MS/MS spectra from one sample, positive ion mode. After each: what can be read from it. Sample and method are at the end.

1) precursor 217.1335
70.0657 [94] C4H8N+,
72.0450 [7] C3H6NO+,
82.0658 [4] C5H8N+,
100.0396 [17],
105.0704 [10] C8H9+,
106.0656 [4] C7H8N+,
111.0444 [5],
118.0652 [13] C8H8N+,
120.0810 [40] C8H10N+,
130.0653 [8] C9H8N+,
148.0759 [8] C9H10NO+,
155.0703 [8],
157.0762 [11] C10H9N2+,
158.0602 [6] C10H8NO+,
172.1121 [100] C12H14N+,
173.0812 [7],
175.0869 [11] C10H11N2O+,
217.1334 [39] precursor
ID: Ion formula C13H17N2O+; adduct and structure open. Confidence 0.93. Elutes at 139 s.

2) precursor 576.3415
70.0658 [100] C4H8N+,
72.0814 [13] C4H10N+,
74.0972 [21] C4H12N+,
86.0970 [47] C5H12N+,
110.0714 [30] C5H8N3+,
116.0707 [11] C5H10NO2+,
120.0809 [25] C8H10N+,
183.1495 [21] C10H19N2O+,
211.1439 [22] C11H19N2O2+,
217.1183 [66] C9H17N2O4+,
223.1548 [25],
224.8340 [10],
233.1649 [30] C14H21N2O+,
251.1502 [14],
261.1581 [21],
321.9564 [6],
326.2053 [6],
366.1784 [6] C16H24N5O5+
ID: Ion C29H46N5O7+, likely [M+H]+ of C29H45N5O7; structure open. Class: Polypeptides. Confidence 0.92. Elutes at 135 s.

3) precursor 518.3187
72.0814 [88] C4H10N+,
86.0970 [100] C5H12N+,
155.1181 [6] C8H15N2O+,
173.1284 [56] C8H17N2O2+,
183.1130 [5] C9H15N2O2+,
185.1646 [63] C10H21N2O+,
201.1238 [28] C9H17N2O3+,
213.1600 [37] C11H21N2O2+,
219.1346 [5] C9H19N2O4+,
268.2010 [4],
282.1812 [38] C14H24N3O3+,
288.1545 [6],
296.1975 [5] C15H26N3O3+,
300.1920 [22] C14H26N3O4+,
367.2664 [8]
ID: Ion C23H44N5O8+, likely [M+H]+ of C23H43N5O8; structure open. Confidence 1.00. Elutes at 123 s.

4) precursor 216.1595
69.0705 [12] C5H9+,
84.0813 [17] C5H10N+,
85.0653 [100] C5H9O+,
102.0918 [20] C5H12NO+,
216.1593 [7] precursor
ID: Ion C11H22NO3+, likely [M+H]+ of C11H21NO3; structure open. Confidence 0.98. Elutes at 125 s.

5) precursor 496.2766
70.0658 [100] C4H8N+,
183.0765 [5] C8H11N2O3+,
183.1492 [26] C10H19N2O+,
266.1136 [22] C12H16N3O4+,
351.2025 [21] C17H27N4O4+
ID: Ion C23H38N5O7+, likely [M+H]+ of C23H37N5O7; structure open. Class: Polypeptides. Confidence 0.94. Elutes at 139 s.
Structure candidates for C23H37N5O7 [M+H]+, most likely first: CCC(C)C(NC(=O)C1CCCN1C(=O)CNC(=O)C1CCC(=O)N1)C(=O)NC(C(=O)O)C(C)C (in silico): 0.08 | CC(C)CC(NC(=O)C1CCCN1C(=O)CNC(=O)C1CCC(=O)N1)C(=O)NC(C(=O)O)C(C)C (in silico): 0.06 | not listed: 0.86

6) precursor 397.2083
70.0657 [100] C4H8N+,
183.1490 [11] C10H19N2O+,
218.2476 [5],
229.1542 [15] C11H21N2O3+,
266.1133 [9] C12H16N3O4+
ID: Ion C18H29N4O6+, likely [M+H]+ of C18H28N4O6; structure open. Class: Polypeptides. Confidence 0.91. Elutes at 112 s.
Structure candidates for C18H28N4O6 [M+H]+, most likely first: CCC(C)C(NC(=O)C1CCCN1C(=O)CNC(=O)C1CCC(=O)N1)C(=O)O (in silico): 0.11 | CC(C)CC(NC(=O)C1CCCN1C(=O)CNC(=O)C1CCC(=O)N1)C(=O)O (in silico): 0.03 | not listed: 0.86

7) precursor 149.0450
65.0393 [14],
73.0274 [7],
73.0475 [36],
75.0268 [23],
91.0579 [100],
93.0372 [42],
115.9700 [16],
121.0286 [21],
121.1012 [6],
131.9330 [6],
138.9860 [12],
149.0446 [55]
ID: Unassigned. Elutes at 128 s.

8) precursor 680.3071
56.0503 [13] C3H6N+,
74.0242 [15] C2H4NO2+,
86.0970 [100] C5H12N+,
130.0652 [16] C9H8N+,
131.1180 [37] C6H15N2O+,
132.0807 [16] C9H10N+,
159.0914 [42] C10H11N2+,
166.0533 [88] C5H12NO3S+,
170.0598 [21],
187.0868 [18] C11H11N2O+,
219.1821 [23] C9H23N4O2+,
242.1499 [34] C11H20N3O3+,
246.1254 [22],
274.1188 [20],
311.1701 [15] C13H27O8+,
329.1816 [18],
335.1051 [22] C20H11N6+,
352.1309 [20]
ID: Ion C30H46N7O9S+, likely [M+H]+ of C30H45N7O9S; structure open. Class: Polypeptides. Confidence 0.98. Elutes at 117 s.
Structure candidates for C30H45N7O9S [M+H]+, most likely first: CC(C)CC(N)C(=O)NC(CCC(N)=O)C(=O)NC(CO)C(=O)NC(Cc1c[nH]c2ccccc12)C(=O)NC(CCS(C)=O)C(=O)O (in silico): 0.17 | not listed: 0.83

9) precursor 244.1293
70.0658 [100] C4H8N+,
130.0500 [13] C5H8NO3+,
147.0765 [30] C5H11N2O3+,
219.9598 [4],
244.1294 [11] precursor
ID: Ion formula C10H18N3O4+; adduct and structure open. Class: Carboxylic acids and derivatives. Confidence 1.00. Elutes at 113 s.

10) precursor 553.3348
70.0658 [100] C4H8N+,
86.0970 [15] C5H12N+,
87.0558 [13] C3H7N2O+,
126.0551 [4] C6H8NO2+,
183.1492 [8] C10H19N2O+,
184.1075 [5] C8H14N3O2+,
195.0758 [4] C9H11N2O3+,
200.1391 [14] C9H18N3O2+,
211.1440 [9] C11H19N2O2+,
212.1025 [19] C9H14N3O3+,
220.7767 [6],
228.1336 [5],
229.1546 [84] C11H21N2O3+,
309.1450 [7] C15H21N2O5+,
325.1870 [11] C15H25N4O4+,
326.2073 [48] C16H28N3O4+,
440.2516 [7] C20H34N5O6+,
553.3280 [5]
ID: Ion C26H45N6O7+, likely [M+H]+ of C26H44N6O7; structure open. Class: Polypeptides. Confidence 0.97. Elutes at 126 s.

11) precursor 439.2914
70.0657 [100] C4H8N+,
86.0969 [54] C5H12N+,
98.0603 [7] C5H8NO+,
116.0708 [25] C5H10NO2+,
126.0553 [4] C6H8NO2+,
183.1492 [64] C10H19N2O+,
211.1441 [68] C11H19N2O2+,
218.0792 [6],
229.1546 [10] C11H21N2O3+,
324.2284 [9] C17H30N3O3+,
326.2072 [7] C16H28N3O4+
ID: Ion C22H39N4O5+, likely [M+H]+ of C22H38N4O5; structure open. Class: Polypeptides. Confidence 0.97. Elutes at 137 s.
Structure candidates for C22H38N4O5 [M+H]+, most likely first: CC(C)CC(N)C(=O)N1CCCC1C(=O)N1CCCC1C(=O)NC(CC(C)C)C(=O)O: 0.04 | CCC(C)C(NC(=O)C1CCCN1C(=O)C1CCCN1C(=O)C(N)CC(C)C)C(=O)O (in silico): 0.04 | CCC(C)C(N)C(=O)N1CCCC1C(=O)N1CCCC1C(=O)NC(C(=O)O)C(C)CC (in silico): 0.03 | CCC(C)C(N)C(=O)N1CCCC1C(=O)N1CCCC1C(=O)NC(CC(C)C)C(=O)O (in silico): 0.03 | not listed: 0.86

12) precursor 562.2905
56.0502 [10] C3H6N+,
70.0657 [100] C4H8N+,
72.0813 [5] C4H10N+,
74.0607 [7] C3H8NO+,
89.9019 [4],
104.0533 [37] C4H10NS+,
108.9151 [4],
130.0870 [5] C6H12NO2+,
141.0662 [5] C6H9N2O2+,
175.1082 [10] C7H15N2O3+,
185.0920 [23] C8H13N2O3+,
203.1033 [6] C8H15N2O4+,
218.8166 [19],
218.8425 [10],
229.1545 [85] C11H21N2O3+,
288.8549 [5],
360.1952 [7] C16H30N3O4S+,
518.4799 [4]
ID: Ion C24H44N5O8S+, likely [M+H]+ of C24H43N5O8S; structure open. Confidence 0.94. Elutes at 120 s.
Structure candidates for C24H43N5O8S [M+H]+, most likely first: CSCCC(NC(=O)C(NC(=O)C(N)C(C)O)C(C)O)C(=O)N1CCCC1C(=O)NC(CC(C)C)C(=O)O (in silico): 0.07 | CCC(C)C(NC(=O)C1CCCN1C(=O)C(CCSC)NC(=O)C(NC(=O)C(N)C(C)O)C(C)O)C(=O)O (in silico): 0.05 | not listed: 0.88

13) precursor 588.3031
70.0658 [100] C4H8N+,
72.0813 [6] C4H10N+,
86.0967 [4] C5H12N+,
95.0606 [8] C5H7N2+,
116.0707 [9] C5H10NO2+,
120.0807 [7] C8H10N+,
122.0714 [11] C6H8N3+,
166.0861 [13] C9H12NO2+,
169.1335 [41] C9H17N2O+,
181.0967 [8] C9H13N2O2+,
183.1493 [24] C10H19N2O+,
197.1292 [17] C10H17N2O2+,
211.1440 [15] C11H19N2O2+,
235.1550 [13],
246.2867 [5],
263.1447 [26],
326.1704 [10]
ID: Ion C29H42N5O8+, likely [M+H]+ of C29H41N5O8; structure open. Confidence 0.97. Elutes at 131 s.
Structure candidates for C29H41N5O8 [M+H]+, most likely first: CC(C)C(NC(=O)C1CCCN1)C(=O)NC(CCC(=O)O)C(=O)N1CCCC1C(=O)NC(Cc1ccccc1)C(=O)O: 0.50 | not listed: 0.50

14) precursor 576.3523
70.0657 [100] C4H8N+,
74.0970 [13] C4H12N+,
86.0970 [36] C5H12N+,
110.0715 [80] C5H8N3+,
116.0710 [27] C5H10NO2+,
120.0811 [14] C8H10N+,
138.0662 [14] C6H8N3O+,
178.1341 [24] C10H16N3+,
183.1494 [65] C10H19N2O+,
206.1283 [7] C11H16N3O+,
211.1439 [68] C11H19N2O2+,
217.1189 [47] C9H17N2O4+,
223.1555 [62] C11H19N4O+,
229.1559 [9] C11H21N2O3+,
233.1650 [19] C14H21N2O+,
251.1505 [52] C12H19N4O2+,
261.1592 [15],
326.2075 [21] C16H28N3O4+
ID: Ion C28H46N7O6+, likely [M+H]+ of C28H45N7O6; structure open. Class: Polypeptides. Confidence 0.98. Elutes at 130 s.
Structure candidates for C28H45N7O6 [M+H]+, most likely first: CC(C)CC(NC(=O)C1CCCN1C(=O)C(CC(C)C)NC(=O)C(N)Cc1cnc[nH]1)C(=O)N1CCCC1C(=O)O: 0.30 | CC(C)CC(N)C(=O)NC(Cc1cnc[nH]1)C(=O)N1CCCC1C(=O)NC(CC(C)C)C(=O)N1CCCC1C(=O)O (in silico): 0.04 | not listed: 0.66

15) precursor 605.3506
60.0452 [8] C2H6NO+,
70.0656 [9] C4H8N+,
72.0814 [18] C4H10N+,
86.0970 [100] C5H12N+,
150.9156 [6],
159.1130 [80] C7H15N2O2+,
173.1284 [26] C8H17N2O2+,
183.1131 [7] C9H15N2O2+,
187.1079 [48] C8H15N2O3+,
201.1237 [25] C9H17N2O3+,
219.1337 [11] C9H19N2O4+,
288.1559 [7] C12H22N3O5+,
300.1923 [9] C14H26N3O4+,
369.2123 [9] C16H33O9+
ID: Ion C26H49N6O10+, likely [M+H]+ of C26H48N6O10; structure open. Confidence 0.93. Elutes at 132 s.
Structure candidates for C26H48N6O10 [M+H]+, most likely first: CC(C)CC(NC(=O)C(CO)NC(=O)C(CC(C)C)NC(=O)C(NC(=O)C(N)CO)C(C)C)C(=O)NC(CO)C(=O)O: 0.17 | not listed: 0.83

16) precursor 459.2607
70.0657 [100] C4H8N+,
72.0814 [13] C4H10N+,
89.0601 [9],
98.0603 [7] C5H8NO+,
126.0553 [6] C6H8NO2+,
169.1336 [23] C9H17N2O+,
197.1286 [14] C10H17N2O2+,
263.1389 [28] C14H19N2O3+,
360.1916 [24] C19H26N3O4+
ID: Ion C24H35N4O5+, likely [M+H]+ of C24H34N4O5; structure open. Class: Polypeptides. Confidence 0.99. Elutes at 121 s.
Structure candidates for C24H34N4O5 [M+H]+, most likely first: CC(C)C(N)C(=O)N1CCCC1C(=O)N1CCCC1C(=O)NC(Cc1ccccc1)C(=O)O (in silico): 0.22 | not listed: 0.78

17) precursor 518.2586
209.0533 [6] C7H10N2NaO4+,
306.1060 [92],
373.1837 [21],
401.1773 [4],
419.1897 [100] C18H28N4NaO6+,
518.2587 [98] precursor
ID: Ion C23H37N5NaO7+, likely [M+Na]+ of C23H37N5O7; structure open. Class: Polypeptides. Confidence 0.98. Elutes at 139 s.
Structure candidates for C23H37N5O7 [M+Na]+, most likely first: CCC(C)C(NC(=O)C1CCCN1C(=O)CNC(=O)C1CCC(=O)N1)C(=O)NC(C(=O)O)C(C)C (in silico): 0.15 | CC(C)CC(NC(=O)C1CCCN1C(=O)CNC(=O)C1CCC(=O)N1)C(=O)NC(C(=O)O)C(C)C (in silico): 0.07 | not listed: 0.78

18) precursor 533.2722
74.0970 [5] C4H12N+,
86.0969 [100] C5H12N+,
101.0711 [4] C4H9N2O+,
131.1177 [29] C6H15N2O+,
159.0917 [8] C10H11N2+,
188.0709 [20] C11H10NO2+,
205.0969 [12] C11H13N2O2+,
208.0958 [7],
219.1669 [18],
225.1232 [10] C11H17N2O3+,
242.1489 [14] C9H18N6O2+•,
292.1259 [6] C9H18N5O6+,
329.1822 [4] C14H25N4O5+,
375.4437 [4]
ID: Ion C25H37N6O7+, likely [M+H]+ of C25H36N6O7; structure open. Class: Polypeptides. Confidence 0.98. Elutes at 121 s.
Structure candidates for C25H36N6O7 [M+H]+, most likely first: CC(C)CC(N)C(=O)NC(CCC(N)=O)C(=O)NC(CO)C(=O)NC(Cc1c[nH]c2ccccc12)C(=O)O (in silico): 0.13 | not listed: 0.87

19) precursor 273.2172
57.0706 [25] C4H9+,
84.0813 [100] C5H10N+,
127.1122 [6] C8H15O+,
129.1024 [62] C6H13N2O+,
130.0864 [42] C6H12NO2+,
147.1128 [24] C6H15N2O2+,
273.2169 [15] precursor
ID: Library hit: Lys-C8:0; C14H28N2O3; [M+H]+; CCCCCCCC(=O)NC(CCCCN)C(=O)O. Elutes at 139 s.

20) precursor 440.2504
70.0658 [99] C4H8N+,
130.0501 [10] C5H8NO3+,
147.0766 [43] C5H11N2O3+,
169.1335 [22] C9H17N2O+,
197.1271 [5],
219.0797 [11] C14H9N3+•,
227.1017 [9],
229.1537 [4],
244.1292 [100] C10H18N3O4+
ID: Ion C20H34N5O6+, likely [M+H]+ of C20H33N5O6; structure open. Class: Polypeptides. Confidence 0.99. Elutes at 113 s.
Structure candidates for C20H33N5O6 [M+H]+, most likely first: CC(C)C(NC(=O)C1CCCN1)C(=O)N1CCCC1C(=O)NC(CCC(N)=O)C(=O)O (in silico): 0.22 | not listed: 0.78

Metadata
The study covers: Botrytis cinerea, Bacillus subtilis
Instrument: Q Exactive HF
Method: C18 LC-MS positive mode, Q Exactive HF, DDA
Project: Botrytis-Bacillus - Interaction
